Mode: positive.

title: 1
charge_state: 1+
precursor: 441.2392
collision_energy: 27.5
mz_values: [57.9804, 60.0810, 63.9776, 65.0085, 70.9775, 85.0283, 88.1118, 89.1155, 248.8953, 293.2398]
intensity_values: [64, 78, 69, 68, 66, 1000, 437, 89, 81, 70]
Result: Composition C25H38KO4+; not identified further. Another ion of the same compound would help confirm this. Estimated probability 0.95. Observed at 6.7 min.
Peak formulas, by exact mass: 85.0283 C4H5O2+

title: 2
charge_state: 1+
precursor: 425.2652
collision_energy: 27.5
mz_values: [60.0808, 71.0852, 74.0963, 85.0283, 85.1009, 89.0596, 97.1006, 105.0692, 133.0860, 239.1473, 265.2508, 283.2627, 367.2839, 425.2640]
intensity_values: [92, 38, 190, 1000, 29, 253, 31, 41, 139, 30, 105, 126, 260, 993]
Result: Composition C25H38NaO4+; not identified further. Another ion of the same compound would help confirm this. Estimated probability 0.95. Observed at 6.7 min.
Peak formulas, by exact mass: 85.0283 C4H5O2+; 105.0692 C8H9+; 283.2627 C18H35O2+; 425.2640 C25H38NaO4+ precursor

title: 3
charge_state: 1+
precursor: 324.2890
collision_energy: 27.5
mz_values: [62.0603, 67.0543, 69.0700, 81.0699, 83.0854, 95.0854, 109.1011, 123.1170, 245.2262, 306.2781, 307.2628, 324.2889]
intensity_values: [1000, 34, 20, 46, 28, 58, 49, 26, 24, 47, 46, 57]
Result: Lipid NAE 18:2 (C20H37NO2, [M+H]+); chains and positions are not fixed. Estimated probability 0.97. Observed at 6.8 min.
Peak formulas, by exact mass: 62.0603 C2H8NO+; 81.0699 C6H9+; 95.0854 C7H11+; 109.1011 C8H13+; 306.2781 C20H36NO+; 307.2628 C20H35O2+; 324.2889 C20H38NO2+ precursor

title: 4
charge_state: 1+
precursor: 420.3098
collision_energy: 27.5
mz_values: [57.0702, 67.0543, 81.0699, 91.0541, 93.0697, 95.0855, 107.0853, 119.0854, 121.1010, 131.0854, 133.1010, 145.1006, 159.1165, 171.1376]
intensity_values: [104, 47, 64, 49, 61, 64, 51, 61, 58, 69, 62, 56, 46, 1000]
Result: Composition C25H42NO4+; not identified further. Estimated probability 0.97. Observed at 6.8 min.
Peak formulas, by exact mass: 57.0702 C4H9+; 67.0543 C5H7+; 81.0699 C6H9+; 91.0541 C7H7+; 93.0697 C7H9+; 95.0855 C7H11+; 107.0853 C8H11+; 119.0854 C9H11+; 121.1010 C9H13+; 131.0854 C10H11+; 133.1010 C10H13+; 145.1006 C11H13+; 159.1165 C12H15+; 171.1376 C10H19O2+

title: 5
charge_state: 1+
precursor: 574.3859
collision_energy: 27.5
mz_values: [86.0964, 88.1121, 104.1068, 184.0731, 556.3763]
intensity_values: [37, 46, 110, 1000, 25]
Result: Level 3: LPC 22:3 | C30H56NO7P | [M+H]+. Double-bond position and branching are not determined. Observed at 6.8 min.
Peak formulas, by exact mass: 88.1121 C5H14N+; 104.1068 C5H14NO+

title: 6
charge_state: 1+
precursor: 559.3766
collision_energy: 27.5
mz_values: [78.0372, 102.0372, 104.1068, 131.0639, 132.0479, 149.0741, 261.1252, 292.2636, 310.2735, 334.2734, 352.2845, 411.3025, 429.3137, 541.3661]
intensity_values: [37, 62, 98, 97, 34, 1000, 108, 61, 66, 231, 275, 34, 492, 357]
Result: Formula only (level 4): C29H54N2O6S, [M+H]+. Observed at 6.8 min.
Peak formulas, by exact mass: 102.0372 C4H8NS+; 104.1068 C5H14NO+; 131.0639 C5H11N2S+; 149.0741 C5H13N2OS+; 292.2636 C19H34NO+; 310.2735 C19H36NO2+; 334.2734 C21H36NO2+; 352.2845 C21H38NO3+; 429.3137 C23H45N2O3S+; 541.3661 C29H53N2O5S+

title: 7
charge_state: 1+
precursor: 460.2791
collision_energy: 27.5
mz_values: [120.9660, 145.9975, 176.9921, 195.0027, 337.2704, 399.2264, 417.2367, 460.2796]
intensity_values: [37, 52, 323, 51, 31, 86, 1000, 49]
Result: Composition C21H44NNaO6P+; not identified further. Estimated probability 0.99. Observed at 6.8 min.
Peak formulas, by exact mass: 145.9975 C2H6NNaO3P+; 176.9921 C3H7NaO5P+; 195.0027 C3H9NaO6P+; 399.2264 C19H37NaO5P+; 417.2367 C19H39NaO6P+; 460.2796 C21H44NNaO6P+ precursor

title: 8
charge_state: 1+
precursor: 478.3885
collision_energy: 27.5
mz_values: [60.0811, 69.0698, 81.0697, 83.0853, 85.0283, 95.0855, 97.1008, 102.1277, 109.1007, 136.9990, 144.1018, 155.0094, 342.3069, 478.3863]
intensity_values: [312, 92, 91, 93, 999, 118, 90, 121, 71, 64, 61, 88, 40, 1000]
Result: Composition C29H52NO4+; not identified further. Estimated probability 1.00. Observed at 6.9 min.
Peak formulas, by exact mass: 60.0811 C3H10N+; 69.0698 C5H9+; 81.0697 C6H9+; 83.0853 C6H11+; 85.0283 C4H5O2+; 95.0855 C7H11+; 97.1008 C7H13+; 102.1277 C6H16N+; 109.1007 C8H13+; 144.1018 C7H14NO2+; 478.3863 C29H52NO4+ precursor

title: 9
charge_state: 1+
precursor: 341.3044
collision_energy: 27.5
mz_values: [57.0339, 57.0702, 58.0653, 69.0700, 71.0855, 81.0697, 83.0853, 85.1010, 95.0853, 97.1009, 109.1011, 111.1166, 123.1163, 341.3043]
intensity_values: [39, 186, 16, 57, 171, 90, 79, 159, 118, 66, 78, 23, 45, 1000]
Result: Composition C21H41O3+; not identified further. Likely class: Glycerolipids. Estimated probability 1.00. Observed at 6.9 min.
Peak formulas, by exact mass: 57.0339 C3H5O+; 57.0702 C4H9+; 69.0700 C5H9+; 71.0855 C5H11+; 81.0697 C6H9+; 83.0853 C6H11+; 85.1010 C6H13+; 95.0853 C7H11+; 97.1009 C7H13+; 109.1011 C8H13+; 111.1166 C8H15+; 123.1163 C9H15+; 341.3043 C21H41O3+ precursor

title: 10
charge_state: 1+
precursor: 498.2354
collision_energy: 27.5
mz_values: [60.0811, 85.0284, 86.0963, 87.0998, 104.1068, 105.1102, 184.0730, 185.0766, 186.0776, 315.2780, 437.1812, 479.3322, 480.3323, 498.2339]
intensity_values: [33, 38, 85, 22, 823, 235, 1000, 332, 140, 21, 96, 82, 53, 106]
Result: Composition C21H43KNNaO6P+; not identified further. Another ion of the same compound would help confirm this. Estimated probability 0.94. Observed at 6.9 min.
Peak formulas, by exact mass: 86.0963 C5H12N+; 104.1068 C5H14NO+; 437.1812 C19H36KNaO5P+; 498.2339 C21H43KNNaO6P+ precursor

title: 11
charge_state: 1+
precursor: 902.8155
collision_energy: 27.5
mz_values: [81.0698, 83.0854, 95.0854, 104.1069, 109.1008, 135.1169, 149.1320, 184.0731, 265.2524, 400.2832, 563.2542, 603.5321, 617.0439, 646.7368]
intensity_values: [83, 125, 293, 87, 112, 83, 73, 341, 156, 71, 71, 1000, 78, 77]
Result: Level 3: TG 54:3 | C57H104O6 | [M+NH4]+. Only the total of carbons and double bonds is known. Observed at 6.9 min.
Peak formulas, by exact mass: 81.0698 C6H9+; 83.0854 C6H11+; 95.0854 C7H11+; 109.1008 C8H13+; 135.1169 C10H15+; 149.1320 C11H17+; 265.2524 C18H33O+; 400.2832 C25H38NO3+; 603.5321 C39H71O4+

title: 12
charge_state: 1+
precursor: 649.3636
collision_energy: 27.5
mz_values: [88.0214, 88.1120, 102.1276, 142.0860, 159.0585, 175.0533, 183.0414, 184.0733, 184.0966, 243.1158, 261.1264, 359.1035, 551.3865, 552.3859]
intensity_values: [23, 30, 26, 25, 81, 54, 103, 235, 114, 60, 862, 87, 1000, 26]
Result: Likely formula C31H57N2O8PS ([M+H]+, ion C31H58N2O8PS+). Estimated probability 0.95. Observed at 6.9 min.
Peak formulas, by exact mass: 159.0585 C6H11N2OS+; 183.0414 C5H12O5P+; 184.0966 C9H14NO3+; 359.1035 C11H24N2O7PS+; 551.3865 C31H55N2O4S+
Possible structures for C31H57N2O8PS [M+H]+ (probability): CCCCCC=CCC=CCCCCCCCCCC(=O)SCCNC(=O)CCNC(=O)C(O)C(C)(C)COP(=O)(O)O (in silico): 0.21; something else: 0.79

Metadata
Acquired on: Thermo Q Exactive Orbitrap
Run type: pooled QC
Method: positive mode
Run details: material: Heart; genotype: WT; treatment: High Fat Diet
Study: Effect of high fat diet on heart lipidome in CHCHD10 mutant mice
